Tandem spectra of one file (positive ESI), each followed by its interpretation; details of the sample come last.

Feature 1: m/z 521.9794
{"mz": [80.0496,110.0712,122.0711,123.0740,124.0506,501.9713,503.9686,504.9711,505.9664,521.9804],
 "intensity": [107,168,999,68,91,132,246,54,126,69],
 "annotation": ["","","","","","C18H7BrF2N7O4+","C18H6BrF3N7O3+","","","C18H8BrF3N7O4+ precursor"]}
Interpretation: Level 4: C18H8BrF3N7O4+. tR 4.8 min.

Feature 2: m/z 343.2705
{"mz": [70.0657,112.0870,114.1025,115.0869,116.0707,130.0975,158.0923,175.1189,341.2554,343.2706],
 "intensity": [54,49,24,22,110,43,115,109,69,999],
 "annotation": ["C4H8N+","C5H10N3+","C5H12N3+","C5H11N2O+","C5H10NO2+","C5H12N3O+","C6H12N3O2+","C6H15N4O2+","","C17H35N4O3+ precursor"]}
Interpretation: C17H35N4O3+; most likely C17H34N4O3 as [M+H]+. No structure assigned. Likely class: Carboxylic acids and derivatives. Confidence 1.00. tR 7.0 min.

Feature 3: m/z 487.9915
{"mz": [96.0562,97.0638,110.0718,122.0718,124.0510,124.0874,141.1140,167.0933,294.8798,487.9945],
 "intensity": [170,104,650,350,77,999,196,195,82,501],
 "annotation": ["C4H6N3+","","C5H8N3+","C6H8N3+","C5H6N3O+","C6H10N3+","C6H13N4+","C7H11N4O+","","C16H20Br2N5O3+ precursor"]}
Interpretation: C16H20Br2N5O3+; most likely C16H19Br2N5O3 as [M+H]+. No structure assigned. Likely class: Phenol ethers. Confidence 0.97. tR 6.4 min.
Possible structures for C16H19Br2N5O3 [M+H]+ (probability): COc1c(Br)cc(CC(=NO)C(=O)NCCCc2c[nH]c(N)n2)cc1Br (in silico), p=0.17; none of these, p=0.83

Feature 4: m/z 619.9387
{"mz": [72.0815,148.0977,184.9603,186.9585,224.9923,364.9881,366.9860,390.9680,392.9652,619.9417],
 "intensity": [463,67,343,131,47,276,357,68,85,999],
 "annotation": ["C4H10N+","C6H14NO3+","C7H6BrO+","","C10H10BrO+","C12H19Br2N2O+","","C13H17Br2N2O2+","","C21H25Br3N3O4+ precursor"]}
Interpretation: C21H25Br3N3O4+; most likely C21H24Br3N3O4 as [M+H]+. No structure assigned. Likely class: Phenol ethers. Confidence 0.96. tR 6.5 min.
Possible structures for C21H24Br3N3O4 [M+H]+ (probability): CNCCCOc1c(Br)cc(CCNC(=O)C(Cc2ccc(O)c(Br)c2)=NO)cc1Br, p=0.45; NCCCCOc1c(Br)cc(CCNC(=O)C(Cc2ccc(O)c(Br)c2)=NO)cc1Br (in silico), p=0.06; none of these, p=0.49

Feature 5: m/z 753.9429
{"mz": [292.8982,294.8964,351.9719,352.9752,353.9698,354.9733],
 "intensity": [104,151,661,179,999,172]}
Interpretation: Unassigned. tR 5.0 min.

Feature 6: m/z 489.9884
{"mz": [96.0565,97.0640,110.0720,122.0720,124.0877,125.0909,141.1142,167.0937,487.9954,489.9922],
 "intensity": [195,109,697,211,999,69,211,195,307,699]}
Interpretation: Unknown. tR 6.5 min.

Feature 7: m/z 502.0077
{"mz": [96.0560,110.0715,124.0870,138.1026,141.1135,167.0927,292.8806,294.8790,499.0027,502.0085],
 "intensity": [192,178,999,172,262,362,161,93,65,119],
 "annotation": ["C4H6N3+","C5H8N3+","C6H10N3+","C7H12N3+","C6H13N4+","C7H11N4O+","C8H7Br2O2+","","",""]}
Interpretation: C17H22Br2N5O3+; most likely C17H21Br2N5O3 as [M+H]+. No structure assigned. Confidence 0.95. tR 6.7 min.

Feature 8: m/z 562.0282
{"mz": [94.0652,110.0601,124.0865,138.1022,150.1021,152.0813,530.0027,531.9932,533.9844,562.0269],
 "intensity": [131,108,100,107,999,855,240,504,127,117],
 "annotation": ["C6H8N+","C6H8NO+","C6H10N3+","","","C7H10N3O+","C20H11BrF2N7O4+","C20H11BrF2N6O5+•","","C21H15BrF2N7O5+ precursor"]}
Interpretation: The ion is best explained as C21H15BrF2N7O5+. tR 6.1 min.

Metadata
Organism: Verongula (sponge)
Study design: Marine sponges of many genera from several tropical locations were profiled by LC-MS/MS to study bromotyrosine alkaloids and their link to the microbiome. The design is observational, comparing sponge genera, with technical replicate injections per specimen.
Material: frozen sponge tissue
Setting: Florida Keys
Method: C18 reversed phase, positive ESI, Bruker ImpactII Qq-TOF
Extract: dichloromethane-methanol (1:1)
Dataset: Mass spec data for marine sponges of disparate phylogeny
